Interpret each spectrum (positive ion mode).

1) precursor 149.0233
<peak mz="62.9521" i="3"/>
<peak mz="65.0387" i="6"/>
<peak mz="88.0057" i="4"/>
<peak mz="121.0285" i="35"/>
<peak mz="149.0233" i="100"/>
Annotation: Composition C8H5O3+; not identified further. RT 987 s.
Peak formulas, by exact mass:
- 65.0387 C5H5+ loss of C3O3
- 121.0285 C7H5O2+ loss of CO
- 149.0233 C8H5O3+ (precursor)

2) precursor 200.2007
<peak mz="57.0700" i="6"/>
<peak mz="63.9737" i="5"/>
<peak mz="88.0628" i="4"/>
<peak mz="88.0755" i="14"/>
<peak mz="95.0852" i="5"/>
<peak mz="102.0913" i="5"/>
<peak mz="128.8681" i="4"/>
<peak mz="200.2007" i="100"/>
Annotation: Likely formula C12H25NO ([M+H]+, ion C12H26NO+). RT 991 s.
Peak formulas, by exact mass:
- 57.0700 C4H9+ loss of C8H17NO
- 88.0755 C4H10NO+ loss of C8H16
- 95.0852 C7H11+ loss of C5H15NO
- 102.0913 C5H12NO+ loss of C7H14
- 200.2007 C12H26NO+ (precursor)
Ranked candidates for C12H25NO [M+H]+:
- Dodecanamide, CCCCCCCCCCCC(N)=O, p=49%
- not listed, p=51%

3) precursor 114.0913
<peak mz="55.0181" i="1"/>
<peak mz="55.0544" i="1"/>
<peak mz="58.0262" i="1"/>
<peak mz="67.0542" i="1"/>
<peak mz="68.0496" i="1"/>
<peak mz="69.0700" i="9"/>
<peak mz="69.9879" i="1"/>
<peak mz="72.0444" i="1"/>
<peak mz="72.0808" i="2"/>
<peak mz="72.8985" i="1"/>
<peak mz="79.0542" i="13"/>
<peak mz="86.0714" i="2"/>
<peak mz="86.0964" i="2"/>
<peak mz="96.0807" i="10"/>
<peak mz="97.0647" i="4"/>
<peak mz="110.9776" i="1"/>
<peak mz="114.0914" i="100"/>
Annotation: Composition C6H12NO+; not identified further. RT 983 s.
Peak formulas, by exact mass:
- 55.0181 C3H3O+ loss of C3H9N
- 55.0544 C4H7+ loss of C2H5NO
- 67.0542 C5H7+ loss of CH5NO
- 68.0496 C4H6N+ loss of C2H6O
- 69.0700 C5H9+ loss of CH3NO
- 72.0444 C3H6NO+ loss of C3H6
- 72.0808 C4H10N+ loss of C2H2O
- 79.0542 C6H7+ loss of H2O + NH3
- 86.0964 C5H12N+ loss of CO
- 96.0807 C6H10N+ loss of H2O
- 97.0647 C6H9O+ loss of NH3
- 114.0914 C6H12NO+ (precursor)

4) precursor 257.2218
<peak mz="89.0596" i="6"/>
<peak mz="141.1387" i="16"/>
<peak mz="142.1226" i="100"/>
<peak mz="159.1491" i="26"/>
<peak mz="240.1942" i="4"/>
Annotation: Likely formula C14H28N2O2 ([M+H]+, ion C14H29N2O2+). RT 990 s.
Peak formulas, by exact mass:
- 141.1387 C8H17N2+ loss of C6H12O2
- 142.1226 C8H16NO+ loss of C6H13NO
- 159.1491 C8H19N2O+ loss of C6H10O
Ranked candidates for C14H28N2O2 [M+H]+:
- N-[2-(hexanoylamino)ethyl]hexanamide, CCCCCC(=O)NCCNC(=O)CCCCC, p=25%
- 2-ethyl-N-[2-(2-ethylbutanoylamino)ethyl]butanamide, CCC(CC)C(=O)NCCNC(=O)C(CC)CC, p=6%
- not listed, p=69%

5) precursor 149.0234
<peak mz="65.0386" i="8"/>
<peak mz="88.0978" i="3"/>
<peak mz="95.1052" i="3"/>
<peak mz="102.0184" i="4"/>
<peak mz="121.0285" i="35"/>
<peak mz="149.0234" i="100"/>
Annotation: Composition C8H5O3+; not identified further. Possibly formed in the source. RT 977 s.
Peak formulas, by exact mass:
- 65.0386 C5H5+ loss of C3O3
- 121.0285 C7H5O2+ loss of CO
- 149.0234 C8H5O3+ (precursor)

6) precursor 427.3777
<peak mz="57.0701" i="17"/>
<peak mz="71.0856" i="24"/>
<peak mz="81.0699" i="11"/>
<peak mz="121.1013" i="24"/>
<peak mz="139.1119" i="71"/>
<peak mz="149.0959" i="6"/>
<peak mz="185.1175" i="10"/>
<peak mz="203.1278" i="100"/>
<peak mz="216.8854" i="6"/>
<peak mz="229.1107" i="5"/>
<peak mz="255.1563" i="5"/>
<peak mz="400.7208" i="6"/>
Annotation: Likely formula C26H50O4 ([M+H]+, ion C26H51O4+). RT 969 s.
Peak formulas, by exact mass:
- 57.0701 C4H9+
- 71.0856 C5H11+
- 81.0699 C6H9+
- 121.1013 C9H13+
- 139.1119 C9H15O+
- 149.0959 C10H13O+
- 185.1175 C10H17O3+
- 203.1278 C10H19O4+
Ranked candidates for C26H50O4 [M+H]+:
- bis (2ethylhexyl) sebacate, CCCCC(CC)COC(=O)CCCCCCCCC(=O)OCC(CC)CCCC, p=30%
- Dioctyl sebacate, CCCCCCCCOC(=O)CCCCCCCCC(=O)OCCCCCCCC, p=15%
- bis(6-methylheptyl) decanedioate, CC(C)CCCCCOC(=O)CCCCCCCCC(=O)OCCCCCC(C)C, p=5%
- bis(2,2,4-trimethylpentyl) decanedioate, CC(C)CC(C)(C)COC(=O)CCCCCCCCC(=O)OCC(C)(C)CC(C)C, p=3%
- not listed, p=47%

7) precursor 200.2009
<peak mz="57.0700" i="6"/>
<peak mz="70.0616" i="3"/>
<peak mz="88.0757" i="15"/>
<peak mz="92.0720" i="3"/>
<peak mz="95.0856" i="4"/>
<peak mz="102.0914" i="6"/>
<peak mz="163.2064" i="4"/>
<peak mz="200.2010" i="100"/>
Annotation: Likely formula C12H25NO ([M+H]+, ion C12H26NO+). RT 981 s.
Peak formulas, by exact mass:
- 57.0700 C4H9+ loss of C8H17NO
- 88.0757 C4H10NO+ loss of C8H16
- 95.0856 C7H11+ loss of C5H15NO
- 102.0914 C5H12NO+ loss of C7H14
- 200.2010 C12H26NO+ (precursor)
Ranked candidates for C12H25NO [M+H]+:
- 4-octylmorpholine, CCCCCCCCN1CCOCC1, p=28%
- Dodecanamide, CCCCCCCCCCCC(N)=O, p=17%
- 4-(6-methylheptyl)morpholine, CC(C)CCCCCN1CCOCC1, p=5%
- not listed, p=50%

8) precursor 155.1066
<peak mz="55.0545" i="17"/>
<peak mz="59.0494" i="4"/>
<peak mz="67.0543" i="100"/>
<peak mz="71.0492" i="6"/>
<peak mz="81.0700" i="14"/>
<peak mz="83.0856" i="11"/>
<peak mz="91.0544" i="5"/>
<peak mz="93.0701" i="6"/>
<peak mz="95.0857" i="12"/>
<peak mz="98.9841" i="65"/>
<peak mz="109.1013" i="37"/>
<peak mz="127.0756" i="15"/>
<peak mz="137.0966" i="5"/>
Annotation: Likely formula C9H14O2 ([M+H]+, ion C9H15O2+). RT 973 s.
Peak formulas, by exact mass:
- 55.0545 C4H7+ loss of C5H8O2
- 59.0494 C3H7O+ loss of C6H8O
- 67.0543 C5H7+ loss of C4H8O2
- 71.0492 C4H7O+ loss of C5H8O
- 81.0700 C6H9+ loss of C3H6O2
- 83.0856 C6H11+ loss of C3H4O2
- 91.0544 C7H7+ loss of C2H8O2
- 93.0701 C7H9+ loss of C2H6O2
- 95.0857 C7H11+ loss of C2H4O2
- 109.1013 C8H13+ loss of CH2O2
- 127.0756 C7H11O2+ loss of C2H4
- 137.0966 C9H13O+ loss of H2O

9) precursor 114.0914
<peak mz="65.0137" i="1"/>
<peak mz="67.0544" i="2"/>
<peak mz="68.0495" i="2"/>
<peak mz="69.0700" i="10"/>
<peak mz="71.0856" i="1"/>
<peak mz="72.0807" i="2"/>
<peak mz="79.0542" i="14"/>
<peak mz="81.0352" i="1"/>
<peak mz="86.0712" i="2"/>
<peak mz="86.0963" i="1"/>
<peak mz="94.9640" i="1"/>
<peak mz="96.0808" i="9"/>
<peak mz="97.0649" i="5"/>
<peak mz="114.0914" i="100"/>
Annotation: Likely formula C6H11NO ([M+H]+, ion C6H12NO+). RT 973 s.
Peak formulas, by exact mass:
- 67.0544 C5H7+ loss of CH5NO
- 68.0495 C4H6N+ loss of C2H6O
- 69.0700 C5H9+ loss of CH3NO
- 71.0856 C5H11+ loss of HNCO
- 72.0807 C4H10N+ loss of C2H2O
- 79.0542 C6H7+ loss of H2O + NH3
- 86.0963 C5H12N+ loss of CO
- 96.0808 C6H10N+ loss of H2O
- 97.0649 C6H9O+ loss of NH3
- 114.0914 C6H12NO+ (precursor)
Ranked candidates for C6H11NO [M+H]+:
- Caprolactam, OC1=NCCCCC1, p=35%
- not listed, p=65%

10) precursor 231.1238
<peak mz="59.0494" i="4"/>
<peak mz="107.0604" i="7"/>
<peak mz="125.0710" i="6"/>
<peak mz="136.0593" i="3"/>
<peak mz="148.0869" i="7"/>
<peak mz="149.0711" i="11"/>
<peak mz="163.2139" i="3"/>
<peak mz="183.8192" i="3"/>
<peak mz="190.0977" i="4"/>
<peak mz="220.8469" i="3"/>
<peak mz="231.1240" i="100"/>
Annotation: Composition C12H15N4O+; not identified further. RT 983 s.
Peak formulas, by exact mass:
- 59.0494 C3H7O+ loss of C9H8N4
- 107.0604 C6H7N2+ loss of C6H8N2O
- 125.0710 C6H9N2O+ loss of C6H6N2
- 148.0869 C8H10N3+ loss of C4H5NO
- 149.0711 C8H9N2O+ loss of C4H6N2
- 190.0977 C10H12N3O+ loss of C2H3N
- 231.1240 C12H15N4O+ (precursor)

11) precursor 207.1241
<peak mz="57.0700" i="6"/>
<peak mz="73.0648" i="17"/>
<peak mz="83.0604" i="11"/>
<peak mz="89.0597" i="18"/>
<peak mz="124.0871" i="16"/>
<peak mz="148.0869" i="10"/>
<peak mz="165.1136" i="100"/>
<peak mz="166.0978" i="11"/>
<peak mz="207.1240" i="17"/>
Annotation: Composition C10H15N4O+; not identified further. RT 970 s.
Peak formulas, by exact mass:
- 57.0700 C4H9+ loss of C6H6N4O
- 73.0648 C4H9O+ loss of C6H6N4
- 83.0604 C4H7N2+ loss of C6H8N2O
- 124.0871 C6H10N3+ loss of C4H5NO
- 148.0869 C8H10N3+ loss of C2H5NO
- 165.1136 C8H13N4+ loss of C2H2O
- 166.0978 C8H12N3O+ loss of C2H3N
- 207.1240 C10H15N4O+ (precursor)

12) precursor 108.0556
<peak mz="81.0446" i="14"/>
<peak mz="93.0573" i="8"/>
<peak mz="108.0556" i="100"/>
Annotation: Likely formula C5H5N3 ([M+H]+, ion C5H6N3+). RT 983 s.
Peak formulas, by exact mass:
- 81.0446 C4H5N2+ loss of HCN
- 108.0556 C5H6N3+ (precursor)

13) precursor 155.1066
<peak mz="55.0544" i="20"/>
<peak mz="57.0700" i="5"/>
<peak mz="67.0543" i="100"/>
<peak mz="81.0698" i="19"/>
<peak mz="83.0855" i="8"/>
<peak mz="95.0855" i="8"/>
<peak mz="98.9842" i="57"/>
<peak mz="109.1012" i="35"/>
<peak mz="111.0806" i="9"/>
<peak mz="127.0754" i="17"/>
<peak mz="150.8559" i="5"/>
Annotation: Likely formula C9H14O2 ([M+H]+, ion C9H15O2+). RT 983 s.
Peak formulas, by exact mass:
- 55.0544 C4H7+ loss of C5H8O2
- 57.0700 C4H9+ loss of C5H6O2
- 67.0543 C5H7+ loss of C4H8O2
- 81.0698 C6H9+ loss of C3H6O2
- 83.0855 C6H11+ loss of C3H4O2
- 95.0855 C7H11+ loss of C2H4O2
- 109.1012 C8H13+ loss of CH2O2
- 111.0806 C7H11O+ loss of C2H4O
- 127.0754 C7H11O2+ loss of C2H4

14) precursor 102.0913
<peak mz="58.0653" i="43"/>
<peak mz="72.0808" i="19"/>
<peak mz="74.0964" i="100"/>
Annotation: Composition C5H12NO+; not identified further. RT 982 s.
Peak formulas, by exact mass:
- 58.0653 C3H8N+ loss of C2H4O
- 72.0808 C4H10N+ loss of CH2O
- 74.0964 C4H12N+ loss of CO

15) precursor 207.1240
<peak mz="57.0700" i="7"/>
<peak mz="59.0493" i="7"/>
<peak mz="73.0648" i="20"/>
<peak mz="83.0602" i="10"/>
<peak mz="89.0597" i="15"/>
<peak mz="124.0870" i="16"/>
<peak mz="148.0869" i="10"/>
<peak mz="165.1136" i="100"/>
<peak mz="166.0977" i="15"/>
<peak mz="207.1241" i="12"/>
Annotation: Composition C10H15N4O+; not identified further. RT 980 s.
Peak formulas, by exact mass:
- 57.0700 C4H9+ loss of C6H6N4O
- 59.0493 C3H7O+ loss of C7H8N4
- 73.0648 C4H9O+ loss of C6H6N4
- 83.0602 C4H7N2+ loss of C6H8N2O
- 124.0870 C6H10N3+ loss of C4H5NO
- 148.0869 C8H10N3+ loss of C2H5NO
- 165.1136 C8H13N4+ loss of C2H2O
- 166.0977 C8H12N3O+ loss of C2H3N
- 207.1241 C10H15N4O+ (precursor)

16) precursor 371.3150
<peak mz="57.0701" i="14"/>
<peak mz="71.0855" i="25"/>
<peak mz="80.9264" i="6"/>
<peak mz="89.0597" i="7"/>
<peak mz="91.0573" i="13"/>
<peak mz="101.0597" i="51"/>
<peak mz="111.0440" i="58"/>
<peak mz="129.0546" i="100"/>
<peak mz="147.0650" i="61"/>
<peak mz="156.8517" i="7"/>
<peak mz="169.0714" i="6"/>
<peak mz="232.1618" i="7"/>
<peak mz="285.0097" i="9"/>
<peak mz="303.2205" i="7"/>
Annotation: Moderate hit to Di(2-ethylhexyl) adipate, CCCCC(CC)COC(=O)CCCCC(=O)OCC(CC)CCCC; C22H42O4 as [M+H]+. The formula is firmer than the structure. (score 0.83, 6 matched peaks). RT 972 s.
Peak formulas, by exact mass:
- 57.0701 C4H9+
- 71.0855 C5H11+
- 101.0597 C5H9O2+
- 111.0440 C6H7O2+
- 129.0546 C6H9O3+
- 147.0650 C6H11O4+

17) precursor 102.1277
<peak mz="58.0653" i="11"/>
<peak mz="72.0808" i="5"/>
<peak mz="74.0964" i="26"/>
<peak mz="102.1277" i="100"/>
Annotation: Likely formula C6H15N ([M+H]+, ion C6H16N+). Class: Organonitrogen compounds. RT 983 s.
Peak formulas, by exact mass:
- 58.0653 C3H8N+ loss of C3H8
- 72.0808 C4H10N+ loss of C2H6
- 74.0964 C4H12N+ loss of C2H4
- 102.1277 C6H16N+ (precursor)
Ranked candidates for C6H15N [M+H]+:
- Triethylamine, CCN(CC)CC, p=45%
- not listed, p=55%

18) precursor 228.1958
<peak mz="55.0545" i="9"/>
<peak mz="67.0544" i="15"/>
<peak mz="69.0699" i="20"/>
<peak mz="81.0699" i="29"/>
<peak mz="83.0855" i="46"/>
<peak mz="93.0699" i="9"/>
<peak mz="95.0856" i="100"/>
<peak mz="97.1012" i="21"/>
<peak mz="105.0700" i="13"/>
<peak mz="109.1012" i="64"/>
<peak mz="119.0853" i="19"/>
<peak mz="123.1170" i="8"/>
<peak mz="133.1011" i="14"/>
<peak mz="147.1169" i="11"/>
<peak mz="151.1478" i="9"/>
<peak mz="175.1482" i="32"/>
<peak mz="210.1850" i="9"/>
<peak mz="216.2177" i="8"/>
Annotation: Composition C13H26NO2+; not identified further. RT 986 s.
Peak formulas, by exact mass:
- 55.0545 C4H7+ loss of C9H19NO2
- 67.0544 C5H7+ loss of C8H19NO2
- 69.0699 C5H9+ loss of C8H17NO2
- 81.0699 C6H9+ loss of C7H17NO2
- 83.0855 C6H11+ loss of C7H15NO2
- 93.0699 C7H9+ loss of C6H17NO2
- 95.0856 C7H11+ loss of C6H15NO2
- 97.1012 C7H13+ loss of C6H13NO2
- 105.0700 C8H9+ loss of C5H17NO2
- 109.1012 C8H13+ loss of C5H13NO2
- 119.0853 C9H11+ loss of C4H15NO2
- 123.1170 C9H15+ loss of C4H11NO2
- 133.1011 C10H13+ loss of C3H13NO2
- 147.1169 C11H15+ loss of C2H11NO2
- 151.1478 C11H19+ loss of C2H7NO2
- 175.1482 C13H19+ loss of 2 H2O + NH3
- 210.1850 C13H24NO+ loss of H2O

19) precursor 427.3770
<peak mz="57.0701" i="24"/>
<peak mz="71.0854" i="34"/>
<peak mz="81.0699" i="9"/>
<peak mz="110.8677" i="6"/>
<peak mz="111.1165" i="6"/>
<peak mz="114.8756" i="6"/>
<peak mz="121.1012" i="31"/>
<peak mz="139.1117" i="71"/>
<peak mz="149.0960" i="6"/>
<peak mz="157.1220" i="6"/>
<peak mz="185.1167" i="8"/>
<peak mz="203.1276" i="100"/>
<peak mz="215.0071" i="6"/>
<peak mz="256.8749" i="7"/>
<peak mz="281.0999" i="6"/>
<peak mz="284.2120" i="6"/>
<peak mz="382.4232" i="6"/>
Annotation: Likely formula C26H50O4 ([M+H]+, ion C26H51O4+). Class: Fatty Acyls. RT 989 s.
Peak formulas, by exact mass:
- 57.0701 C4H9+
- 71.0854 C5H11+
- 81.0699 C6H9+
- 111.1165 C8H15+
- 121.1012 C9H13+
- 139.1117 C9H15O+
- 149.0960 C10H13O+
- 157.1220 C9H17O2+
- 185.1167 C10H17O3+
- 203.1276 C10H19O4+
Ranked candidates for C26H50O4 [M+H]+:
- bis (2ethylhexyl) sebacate, CCCCC(CC)COC(=O)CCCCCCCCC(=O)OCC(CC)CCCC, p=30%
- Dioctyl sebacate, CCCCCCCCOC(=O)CCCCCCCCC(=O)OCCCCCCCC, p=15%
- bis(6-methylheptyl) decanedioate, CC(C)CCCCCOC(=O)CCCCCCCCC(=O)OCCCCCC(C)C, p=5%
- bis(2,2,4-trimethylpentyl) decanedioate, CC(C)CC(C)(C)COC(=O)CCCCCCCCC(=O)OCC(C)(C)CC(C)C, p=3%
- not listed, p=47%

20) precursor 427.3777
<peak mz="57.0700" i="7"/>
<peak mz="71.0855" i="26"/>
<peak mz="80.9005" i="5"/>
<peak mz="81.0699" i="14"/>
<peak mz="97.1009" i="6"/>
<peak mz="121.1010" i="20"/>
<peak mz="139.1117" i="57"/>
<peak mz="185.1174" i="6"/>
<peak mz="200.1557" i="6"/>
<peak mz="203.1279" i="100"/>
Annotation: Likely formula C26H50O4 ([M+H]+, ion C26H51O4+). Class: Fatty Acyls. RT 979 s.
Peak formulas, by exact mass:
- 57.0700 C4H9+
- 71.0855 C5H11+
- 81.0699 C6H9+
- 97.1009 C7H13+
- 121.1010 C9H13+
- 139.1117 C9H15O+
- 185.1174 C10H17O3+
- 203.1279 C10H19O4+
Ranked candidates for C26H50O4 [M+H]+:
- bis (2ethylhexyl) sebacate, CCCCC(CC)COC(=O)CCCCCCCCC(=O)OCC(CC)CCCC, p=30%
- Dioctyl sebacate, CCCCCCCCOC(=O)CCCCCCCCC(=O)OCCCCCCCC, p=15%
- bis(6-methylheptyl) decanedioate, CC(C)CCCCCOC(=O)CCCCCCCCC(=O)OCCCCCC(C)C, p=5%
- bis(2,2,4-trimethylpentyl) decanedioate, CC(C)CC(C)(C)COC(=O)CCCCCCCCC(=O)OCC(C)(C)CC(C)C, p=3%
- not listed, p=47%

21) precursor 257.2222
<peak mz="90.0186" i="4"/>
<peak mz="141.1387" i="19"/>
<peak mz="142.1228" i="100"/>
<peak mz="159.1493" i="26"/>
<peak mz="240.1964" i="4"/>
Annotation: Likely formula C14H28N2O2 ([M+H]+, ion C14H29N2O2+). RT 979 s.
Peak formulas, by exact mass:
- 141.1387 C8H17N2+ loss of C6H12O2
- 142.1228 C8H16NO+ loss of C6H13NO
- 159.1493 C8H19N2O+ loss of C6H10O
- 240.1964 C14H26NO2+ loss of NH3
Ranked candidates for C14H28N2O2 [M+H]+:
- N-[2-(hexanoylamino)ethyl]hexanamide, CCCCCC(=O)NCCNC(=O)CCCCC, p=25%
- 2-ethyl-N-[2-(2-ethylbutanoylamino)ethyl]butanamide, CCC(CC)C(=O)NCCNC(=O)C(CC)CC, p=6%
- not listed, p=69%

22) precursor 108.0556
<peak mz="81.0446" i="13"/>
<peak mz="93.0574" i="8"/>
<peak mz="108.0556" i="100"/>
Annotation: Likely formula C5H5N3 ([M+H]+, ion C5H6N3+). RT 973 s.
Peak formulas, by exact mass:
- 81.0446 C4H5N2+ loss of HCN
- 108.0556 C5H6N3+ (precursor)

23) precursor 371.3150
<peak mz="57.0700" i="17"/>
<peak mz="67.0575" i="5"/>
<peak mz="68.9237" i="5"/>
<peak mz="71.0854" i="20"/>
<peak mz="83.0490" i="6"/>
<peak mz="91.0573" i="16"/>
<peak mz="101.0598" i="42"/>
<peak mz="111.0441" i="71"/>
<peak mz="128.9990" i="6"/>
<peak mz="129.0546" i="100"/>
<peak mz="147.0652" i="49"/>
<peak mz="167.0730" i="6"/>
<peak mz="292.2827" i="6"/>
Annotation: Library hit: Di(2-ethylhexyl) adipate; C22H42O4; [M+H]+; CCCCC(CC)COC(=O)CCCCC(=O)OCC(CC)CCCC. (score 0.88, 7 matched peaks). RT 982 s.
Peak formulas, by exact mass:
- 57.0700 C4H9+ (piece *CCCC)
- 71.0854 C5H11+
- 83.0490 C5H7O+
- 101.0598 C5H9O2+
- 111.0441 C6H7O2+
- 129.0546 C6H9O3+
- 147.0652 C6H11O4+

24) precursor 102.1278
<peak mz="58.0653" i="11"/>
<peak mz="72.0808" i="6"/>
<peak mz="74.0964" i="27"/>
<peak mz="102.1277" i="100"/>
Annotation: Likely formula C6H15N ([M+H]+, ion C6H16N+). RT 974 s.
Peak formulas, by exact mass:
- 58.0653 C3H8N+ loss of C3H8
- 72.0808 C4H10N+ loss of C2H6
- 74.0964 C4H12N+ loss of C2H4
- 102.1277 C6H16N+ (precursor)
Ranked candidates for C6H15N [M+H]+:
- Triethylamine, CCN(CC)CC, p=45%
- not listed, p=55%

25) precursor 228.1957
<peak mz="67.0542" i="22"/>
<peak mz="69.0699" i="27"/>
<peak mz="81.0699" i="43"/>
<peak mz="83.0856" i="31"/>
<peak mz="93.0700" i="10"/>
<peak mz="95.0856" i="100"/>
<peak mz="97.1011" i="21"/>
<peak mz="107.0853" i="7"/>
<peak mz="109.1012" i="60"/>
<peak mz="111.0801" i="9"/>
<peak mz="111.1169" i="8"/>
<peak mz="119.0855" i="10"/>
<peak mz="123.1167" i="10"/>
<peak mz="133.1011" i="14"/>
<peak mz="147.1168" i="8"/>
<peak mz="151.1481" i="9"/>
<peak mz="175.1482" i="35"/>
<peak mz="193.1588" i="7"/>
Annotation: Composition C13H26NO2+; not identified further. Class: Fatty Acyls. RT 977 s.
Peak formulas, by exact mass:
- 67.0542 C5H7+ loss of C8H19NO2
- 69.0699 C5H9+ loss of C8H17NO2
- 81.0699 C6H9+ loss of C7H17NO2
- 83.0856 C6H11+ loss of C7H15NO2
- 93.0700 C7H9+ loss of C6H17NO2
- 95.0856 C7H11+ loss of C6H15NO2
- 97.1011 C7H13+ loss of C6H13NO2
- 107.0853 C8H11+ loss of C5H15NO2
- 109.1012 C8H13+ loss of C5H13NO2
- 111.0801 C7H11O+ loss of C6H15NO
- 111.1169 C8H15+ loss of C5H11NO2
- 119.0855 C9H11+ loss of C4H15NO2
- 123.1167 C9H15+ loss of C4H11NO2
- 133.1011 C10H13+ loss of C3H13NO2
- 147.1168 C11H15+ loss of C2H11NO2
- 151.1481 C11H19+ loss of C2H7NO2
- 175.1482 C13H19+ loss of 2 H2O + NH3
- 193.1588 C13H21O+ loss of H2O + NH3

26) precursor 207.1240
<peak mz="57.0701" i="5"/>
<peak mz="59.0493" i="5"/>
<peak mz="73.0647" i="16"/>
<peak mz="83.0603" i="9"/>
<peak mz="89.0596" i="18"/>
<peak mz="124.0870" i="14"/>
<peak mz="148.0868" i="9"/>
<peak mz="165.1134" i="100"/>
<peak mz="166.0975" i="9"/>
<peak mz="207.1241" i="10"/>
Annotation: Composition C10H15N4O+; not identified further. RT 989 s.
Peak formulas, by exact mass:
- 57.0701 C4H9+ loss of C6H6N4O
- 59.0493 C3H7O+ loss of C7H8N4
- 73.0647 C4H9O+ loss of C6H6N4
- 83.0603 C4H7N2+ loss of C6H8N2O
- 124.0870 C6H10N3+ loss of C4H5NO
- 148.0868 C8H10N3+ loss of C2H5NO
- 165.1134 C8H13N4+ loss of C2H2O
- 166.0975 C8H12N3O+ loss of C2H3N
- 207.1241 C10H15N4O+ (precursor)

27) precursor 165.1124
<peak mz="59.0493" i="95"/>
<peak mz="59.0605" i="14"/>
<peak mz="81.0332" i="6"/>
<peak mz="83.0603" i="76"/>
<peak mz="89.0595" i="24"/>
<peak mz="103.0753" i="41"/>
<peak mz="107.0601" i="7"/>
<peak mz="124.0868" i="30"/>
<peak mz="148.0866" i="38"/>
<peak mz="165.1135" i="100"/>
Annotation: Composition C7H17O4+; not identified further. Class: Organooxygen compounds. RT 991 s.
Peak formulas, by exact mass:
- 59.0493 C3H7O+ loss of C4H10O3
- 81.0332 C5H5O+ loss of C2H12O3
- 89.0595 C4H9O2+ loss of C3H8O2
- 103.0753 C5H11O2+ loss of C2H6O2
- 165.1135 C7H17O4+ (precursor)

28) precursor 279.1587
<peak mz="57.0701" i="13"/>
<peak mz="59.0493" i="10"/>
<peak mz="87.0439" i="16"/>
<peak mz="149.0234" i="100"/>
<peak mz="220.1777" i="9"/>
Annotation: Likely formula C16H22O4 ([M+H]+, ion C16H23O4+). RT 984 s.
Peak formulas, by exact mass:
- 57.0701 C4H9+
- 59.0493 C3H7O+
- 87.0439 C4H7O2+ loss of C12H16O2
- 149.0234 C8H5O3+ loss of C8H18O
Ranked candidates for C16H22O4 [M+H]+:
- Dibutyl phthalate, CCCCOC(=O)c1ccccc1C(=O)OCCCC, p=30%
- Diisobutyl phthalate, CC(C)COC(=O)c1ccccc1C(=O)OCC(C)C, p=19%
- MEHP, CCCCC(CC)COC(=O)c1ccccc1C(=O)O, p=4%
- 2-Methyl butyl propyl phthalate, CCCOC(=O)c1ccccc1C(=O)OCC(C)CC, p=4%
- not listed, p=43%

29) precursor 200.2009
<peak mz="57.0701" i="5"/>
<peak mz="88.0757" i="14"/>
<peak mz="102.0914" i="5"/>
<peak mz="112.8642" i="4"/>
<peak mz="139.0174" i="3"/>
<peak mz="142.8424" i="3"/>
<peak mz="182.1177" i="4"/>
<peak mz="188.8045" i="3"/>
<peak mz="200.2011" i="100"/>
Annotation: Likely formula C12H25NO ([M+H]+, ion C12H26NO+). RT 971 s.
Peak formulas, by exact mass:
- 57.0701 C4H9+ loss of C8H17NO
- 88.0757 C4H10NO+ loss of C8H16
- 102.0914 C5H12NO+ loss of C7H14
- 200.2011 C12H26NO+ (precursor)
Ranked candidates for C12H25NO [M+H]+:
- Dodecanamide, CCCCCCCCCCCC(N)=O, p=49%
- N-octylbutanamide, CCCCCCCCNC(=O)CCC, p=6%
- not listed, p=45%

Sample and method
Organism or sample type: Komagataella phaffii
MS platform: Q Exactive HF
Preparation in this study: HILIC separation on ACQUITY UPLC BEH Amide column (2.1 x 150 mm, 1.7 um), 10 mM ammonium formate with 0.125% formic acid, water/acetonitrile gradient; Q Exactive HF data-dependent MS/MS, positive mode.
Method: HILIC BEH Amide, positive mode, Q Exactive HF, ddMS2
Study: Komagataella phaffii metabolites BEH Amide 10mM HCOONH4 17min
Keywords: yeast, HILIC, metabolites
